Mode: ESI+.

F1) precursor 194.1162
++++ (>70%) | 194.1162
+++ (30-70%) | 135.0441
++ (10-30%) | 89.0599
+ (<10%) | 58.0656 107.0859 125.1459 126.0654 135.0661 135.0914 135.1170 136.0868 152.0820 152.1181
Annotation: Ion formula C11H16NO2+; adduct and structure open. RT = 22.6 min.
Fragment ions: m/z 194.1162 C11H16NO2+ (precursor) | m/z 135.1170 C10H15+ (loss of CHNO2) | m/z 135.0441 C8H7O2+ (loss of C3H9N) | m/z 107.0859 C8H11+ (loss of C3H5NO2) | m/z 58.0656 C3H8N+
Ranked candidates for C11H16NO2 [M]+: (4-carboxyphenyl)methyl-trimethylazanium, C[N+](C)(C)Cc1ccc(C(=O)O)cc1: 0.41 | none of these: 0.59

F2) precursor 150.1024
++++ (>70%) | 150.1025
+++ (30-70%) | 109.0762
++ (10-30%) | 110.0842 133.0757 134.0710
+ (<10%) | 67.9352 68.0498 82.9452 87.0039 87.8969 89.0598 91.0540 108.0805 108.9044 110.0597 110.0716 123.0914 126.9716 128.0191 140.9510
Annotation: Ion formula C8H12N3+; adduct and structure open. RT = 19.4 min.
Fragment ions: m/z 150.1025 C8H12N3+ (precursor) | m/z 134.0710 C7H8N3+ (loss of CH4) | m/z 133.0757 C8H9N2+ (loss of NH3) | m/z 123.0914 C7H11N2+ (loss of HCN) | m/z 110.0716 C5H8N3+ (loss of C3H4) | m/z 109.0762 C6H9N2+ (loss of C2H3N) | m/z 108.0805 C7H10N+ (loss of CH2N2) | m/z 91.0540 C7H7+ (loss of CH5N3) | m/z 68.0498 C4H6N+ (loss of C4H6N2)

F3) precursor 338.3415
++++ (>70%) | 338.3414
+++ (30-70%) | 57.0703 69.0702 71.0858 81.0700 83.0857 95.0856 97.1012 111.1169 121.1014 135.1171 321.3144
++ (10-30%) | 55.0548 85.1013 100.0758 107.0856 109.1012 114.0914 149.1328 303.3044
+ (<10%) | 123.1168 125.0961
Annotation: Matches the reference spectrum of FA 22:1 amide: C22H43NO, ion [M+H]+. Double-bond position and branching are not determined. RT = 20.0 min.
Fragment ions: m/z 338.3414 C22H44NO+ (precursor) | m/z 321.3144 C22H41O+ (loss of NH3) | m/z 303.3044 C22H39+ (loss of H2O + NH3) | m/z 149.1328 C11H17+ | m/z 135.1171 C10H15+ | m/z 125.0961 C8H13O+ | m/z 123.1168 C9H15+ | m/z 121.1014 C9H13+ | m/z 114.0914 C6H12NO+ | m/z 111.1169 C8H15+ | m/z 109.1012 C8H13+ | m/z 107.0856 C8H11+ | m/z 100.0758 C5H10NO+ | m/z 97.1012 C7H13+ | m/z 95.0856 C7H11+ | m/z 85.1013 C6H13+ | m/z 83.0857 C6H11+ | m/z 81.0700 C6H9+ | m/z 71.0858 C5H11+ | m/z 69.0702 C5H9+ | m/z 57.0703 C4H9+ | m/z 55.0548 C4H7+

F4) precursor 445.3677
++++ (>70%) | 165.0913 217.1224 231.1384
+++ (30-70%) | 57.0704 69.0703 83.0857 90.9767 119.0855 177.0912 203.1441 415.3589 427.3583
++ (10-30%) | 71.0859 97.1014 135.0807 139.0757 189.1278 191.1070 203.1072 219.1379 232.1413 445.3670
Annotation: Ion formula C29H49O3+; adduct and structure open. Class: Prenol lipids. RT = 19.4 min.
Fragment ions: m/z 445.3670 C29H49O3+ (precursor) | m/z 427.3583 C29H47O2+ (loss of H2O) | m/z 415.3589 C28H47O2+ (loss of CH2O) | m/z 231.1384 C15H19O2+ | m/z 219.1379 C14H19O2+ | m/z 217.1224 C14H17O2+ | m/z 203.1441 C14H19O+ | m/z 203.1072 C13H15O2+ | m/z 191.1070 C12H15O2+ | m/z 189.1278 C13H17O+ | m/z 177.0912 C11H13O2+ | m/z 165.0913 C10H13O2+ | m/z 139.0757 C8H11O2+ | m/z 135.0807 C9H11O+ | m/z 119.0855 C9H11+ | m/z 97.1014 C7H13+ | m/z 83.0857 C6H11+ | m/z 71.0859 C5H11+ | m/z 69.0703 C5H9+ | m/z 57.0704 C4H9+

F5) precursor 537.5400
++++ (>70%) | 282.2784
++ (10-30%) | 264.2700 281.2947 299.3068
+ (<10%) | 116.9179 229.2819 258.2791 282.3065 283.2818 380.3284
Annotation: Ion C34H69N2O2+, likely [M+H]+ of C34H68N2O2; structure open. Class: Fatty Acyls. RT = 20.4 min.
Fragment ions: m/z 299.3068 C18H39N2O+ | m/z 282.2784 C18H36NO+ | m/z 281.2947 C18H37N2+ | m/z 264.2700 C18H34N+
Ranked candidates for C34H68N2O2 [M+H]+: N-[2-(hexadecanoylamino)ethyl]hexadecanamide, CCCCCCCCCCCCCCCC(=O)NCCNC(=O)CCCCCCCCCCCCCCC: 0.57 | 2-hexyl-N-[2-(2-hexyldecanoylamino)ethyl]decanamide, CCCCCCCCC(CCCCCC)C(=O)NCCNC(=O)C(CCCCCC)CCCCCCCC: 0.04 | none of these: 0.39

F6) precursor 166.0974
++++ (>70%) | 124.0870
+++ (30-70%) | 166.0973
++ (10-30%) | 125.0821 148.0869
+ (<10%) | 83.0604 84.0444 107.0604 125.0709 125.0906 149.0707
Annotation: Ion C8H12N3O+, likely [M+H]+ of C8H11N3O; structure open. RT = 21.3 min.
Fragment ions: m/z 166.0973 C8H12N3O+ (precursor) | m/z 148.0869 C8H10N3+ (loss of H2O) | m/z 125.0709 C6H9N2O+ (loss of C2H3N) | m/z 124.0870 C6H10N3+ (loss of C2H2O) | m/z 107.0604 C6H7N2+ (loss of C2H5NO) | m/z 84.0444 C4H6NO+ (loss of C4H6N2) | m/z 83.0604 C4H7N2+ (loss of C4H5NO)
Ranked candidates for C8H11N3O [M+H]+: N-(2,5-dimethylpyrimidin-4-yl)acetamide, CC(=O)Nc1nc(C)ncc1C (in silico): 0.09 | CC(=O)Nc1cnc(C)nc1C (in silico): 0.04 | CC(=O)Nc1nc(C)cnc1C (in silico): 0.04 | none of these: 0.83

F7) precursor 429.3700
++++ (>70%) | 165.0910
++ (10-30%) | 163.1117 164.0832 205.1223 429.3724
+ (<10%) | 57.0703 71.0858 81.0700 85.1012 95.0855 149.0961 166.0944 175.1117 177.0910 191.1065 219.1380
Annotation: Ion formula C29H49O2+; adduct and structure open. RT = 22.3 min.
Fragment ions: m/z 429.3724 C29H49O2+ (precursor) | m/z 219.1380 C14H19O2+ | m/z 205.1223 C13H17O2+ | m/z 191.1065 C12H15O2+ | m/z 177.0910 C11H13O2+ | m/z 175.1117 C12H15O+ | m/z 165.0910 C10H13O2+ | m/z 164.0832 C10H12O2+• | m/z 163.1117 C11H15O+ | m/z 149.0961 C10H13O+ | m/z 95.0855 C7H11+ | m/z 85.1012 C6H13+ | m/z 71.0858 C5H11+ | m/z 57.0703 C4H9+
Ranked candidates for C29H48O2 [M+H]+: Cc1c(C)c2c(c(C)c1O)CCC(C)(C=CCC(C)CCCC(C)CCCC(C)C)O2: 0.26 | none of these: 0.74

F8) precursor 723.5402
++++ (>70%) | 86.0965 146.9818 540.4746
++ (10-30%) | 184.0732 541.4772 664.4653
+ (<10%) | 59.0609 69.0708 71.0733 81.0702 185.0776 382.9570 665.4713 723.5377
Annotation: Ion C39H77N2NaO6P+, likely [M+Na]+ of C39H77N2O6P; structure open. Class: Sphingolipids. RT = 19.9 min.
Fragment ions: m/z 723.5377 C39H77N2NaO6P+ (precursor) | m/z 664.4653 C36H68NNaO6P+ (loss of C3H9N) | m/z 146.9818 C2H5NaO4P+ | m/z 86.0965 C5H12N+ | m/z 59.0609 C2H7N2+

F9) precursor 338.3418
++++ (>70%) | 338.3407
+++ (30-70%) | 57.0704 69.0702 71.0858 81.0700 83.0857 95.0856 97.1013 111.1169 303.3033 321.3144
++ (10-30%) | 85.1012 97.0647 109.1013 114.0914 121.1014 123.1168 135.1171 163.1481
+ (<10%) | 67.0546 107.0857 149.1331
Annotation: FA 22:1 amide, C22H43NO, [M+H]+ (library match). Class: fatty acid amide. RT = 19.7 min.
Fragment ions: m/z 338.3407 C22H44NO+ (precursor) | m/z 321.3144 C22H41O+ (loss of NH3) | m/z 303.3033 C22H39+ (loss of H2O + NH3) | m/z 163.1481 C12H19+ | m/z 149.1331 C11H17+ | m/z 135.1171 C10H15+ | m/z 123.1168 C9H15+ | m/z 121.1014 C9H13+ | m/z 114.0914 C6H12NO+ | m/z 111.1169 C8H15+ | m/z 109.1013 C8H13+ | m/z 107.0857 C8H11+ | m/z 97.1013 C7H13+ | m/z 97.0647 C6H9O+ | m/z 95.0856 C7H11+ | m/z 85.1012 C6H13+ | m/z 83.0857 C6H11+ | m/z 81.0700 C6H9+ | m/z 71.0858 C5H11+ | m/z 69.0702 C5H9+ | m/z 67.0546 C5H7+ | m/z 57.0704 C4H9+

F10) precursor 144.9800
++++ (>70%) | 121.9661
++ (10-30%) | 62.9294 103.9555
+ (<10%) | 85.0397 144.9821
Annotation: Unassigned. RT = 19.4 min

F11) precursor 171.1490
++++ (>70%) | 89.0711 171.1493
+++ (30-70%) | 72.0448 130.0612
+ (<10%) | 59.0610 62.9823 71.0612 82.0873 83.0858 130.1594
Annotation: Ion C9H19N2O+, likely [M+H]+ of C9H18N2O; structure open. RT = 21.9 min.
Fragment ions: m/z 171.1493 C9H19N2O+ (precursor) | m/z 89.0711 C3H9N2O+ (loss of C6H10) | m/z 83.0858 C6H11+ (loss of C3H8N2O) | m/z 72.0448 C3H6NO+ (loss of C6H13N) | m/z 59.0610 C2H7N2+

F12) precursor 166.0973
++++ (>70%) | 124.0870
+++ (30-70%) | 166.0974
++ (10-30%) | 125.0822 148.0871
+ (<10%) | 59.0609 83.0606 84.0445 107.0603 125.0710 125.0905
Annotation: Ion C8H12N3O+, likely [M+H]+ of C8H11N3O; structure open. RT = 20.9 min.
Fragment ions: m/z 166.0974 C8H12N3O+ (precursor) | m/z 148.0871 C8H10N3+ (loss of H2O) | m/z 125.0710 C6H9N2O+ (loss of C2H3N) | m/z 124.0870 C6H10N3+ (loss of C2H2O) | m/z 107.0603 C6H7N2+ (loss of C2H5NO) | m/z 84.0445 C4H6NO+ (loss of C4H6N2) | m/z 83.0606 C4H7N2+ (loss of C4H5NO)
Ranked candidates for C8H11N3O [M+H]+: N-(2,5-dimethylpyrimidin-4-yl)acetamide, CC(=O)Nc1nc(C)ncc1C (in silico): 0.09 | CC(=O)Nc1cnc(C)nc1C (in silico): 0.04 | CC(=O)Nc1nc(C)cnc1C (in silico): 0.04 | none of these: 0.83

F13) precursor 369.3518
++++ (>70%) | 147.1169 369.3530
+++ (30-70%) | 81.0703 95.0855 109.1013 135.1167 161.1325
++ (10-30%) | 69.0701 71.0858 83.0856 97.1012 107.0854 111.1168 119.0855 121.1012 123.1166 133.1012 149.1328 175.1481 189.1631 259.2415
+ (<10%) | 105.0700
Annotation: Ion formula C27H45+; adduct and structure open. RT = 22.5 min.
Fragment ions: m/z 369.3530 C27H45+ (precursor) | m/z 259.2415 C19H31+ | m/z 189.1631 C14H21+ | m/z 175.1481 C13H19+ | m/z 161.1325 C12H17+ | m/z 149.1328 C11H17+ | m/z 147.1169 C11H15+ | m/z 135.1167 C10H15+ | m/z 133.1012 C10H13+ | m/z 123.1166 C9H15+ | m/z 121.1012 C9H13+ | m/z 119.0855 C9H11+ | m/z 111.1168 C8H15+ | m/z 109.1013 C8H13+ | m/z 107.0854 C8H11+ | m/z 105.0700 C8H9+ | m/z 97.1012 C7H13+ | m/z 95.0855 C7H11+ | m/z 83.0856 C6H11+ | m/z 81.0703 C6H9+ | m/z 71.0858 C5H11+ | m/z 69.0701 C5H9+

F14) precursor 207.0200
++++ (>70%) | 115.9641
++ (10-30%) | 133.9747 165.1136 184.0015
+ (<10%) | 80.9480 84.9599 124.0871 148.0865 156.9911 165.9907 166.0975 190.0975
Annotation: No annotation. RT = 19.6 min

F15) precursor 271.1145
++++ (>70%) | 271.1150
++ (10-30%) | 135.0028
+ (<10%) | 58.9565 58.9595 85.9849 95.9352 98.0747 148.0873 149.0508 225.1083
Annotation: Not annotated. RT = 21.3 min

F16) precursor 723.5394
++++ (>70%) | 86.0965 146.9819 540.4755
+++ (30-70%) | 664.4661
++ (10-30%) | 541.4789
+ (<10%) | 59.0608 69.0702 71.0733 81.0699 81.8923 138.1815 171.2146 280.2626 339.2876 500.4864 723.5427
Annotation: Ion C39H77N2NaO6P+, likely [M+Na]+ of C39H77N2O6P; structure open. Class: Sphingolipids. RT = 19.6 min.
Fragment ions: m/z 723.5427 C39H77N2NaO6P+ (precursor) | m/z 664.4661 C36H68NNaO6P+ (loss of C3H9N) | m/z 146.9819 C2H5NaO4P+ | m/z 86.0965 C5H12N+ | m/z 81.0699 C6H9+ | m/z 69.0702 C5H9+ | m/z 59.0608 C2H7N2+

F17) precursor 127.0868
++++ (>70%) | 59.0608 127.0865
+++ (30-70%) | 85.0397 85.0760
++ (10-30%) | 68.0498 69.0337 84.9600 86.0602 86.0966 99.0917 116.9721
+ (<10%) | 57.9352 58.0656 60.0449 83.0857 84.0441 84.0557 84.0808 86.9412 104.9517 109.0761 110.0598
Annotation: Ion C6H11N2O+, likely [M+H]+ of C6H10N2O; structure open. RT = 19.7 min.
Fragment ions: m/z 127.0865 C6H11N2O+ (precursor) | m/z 110.0598 C6H8NO+ (loss of NH3) | m/z 109.0761 C6H9N2+ (loss of H2O) | m/z 99.0917 C5H11N2+ (loss of CO) | m/z 86.0602 C4H8NO+ (loss of C2H3N) | m/z 85.0760 C4H9N2+ (loss of C2H2O) | m/z 85.0397 C3H5N2O+ (loss of C3H6) | m/z 84.0808 C5H10N+ (loss of HNCO) | m/z 69.0337 C4H5O+ (loss of C2H6N2) | m/z 68.0498 C4H6N+ (loss of C2H5NO) | m/z 60.0449 C2H6NO+ (loss of C4H5N) | m/z 59.0608 C2H7N2+ (loss of C4H4O) | m/z 58.0656 C3H8N+ (loss of C3H3NO)
Ranked candidates for C6H10N2O [M+H]+: 2,4-dimethyl-4,5-dihydro-1H-pyrimidin-6-one, CC1=NC(C)CC(=O)N1: 0.45 | 2-methyl-1,4,5,6-tetrahydro-1,3-diazepin-7-one, CC1=NCCCC(=O)N1: 0.06 | none of these: 0.49

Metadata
MS platform: Q-Exactive plus
Dose: 0.25 relative concentration
Material: NIST standard mixture
Method: MS1 resolution 17K, TOP8
Run type: standard
Title: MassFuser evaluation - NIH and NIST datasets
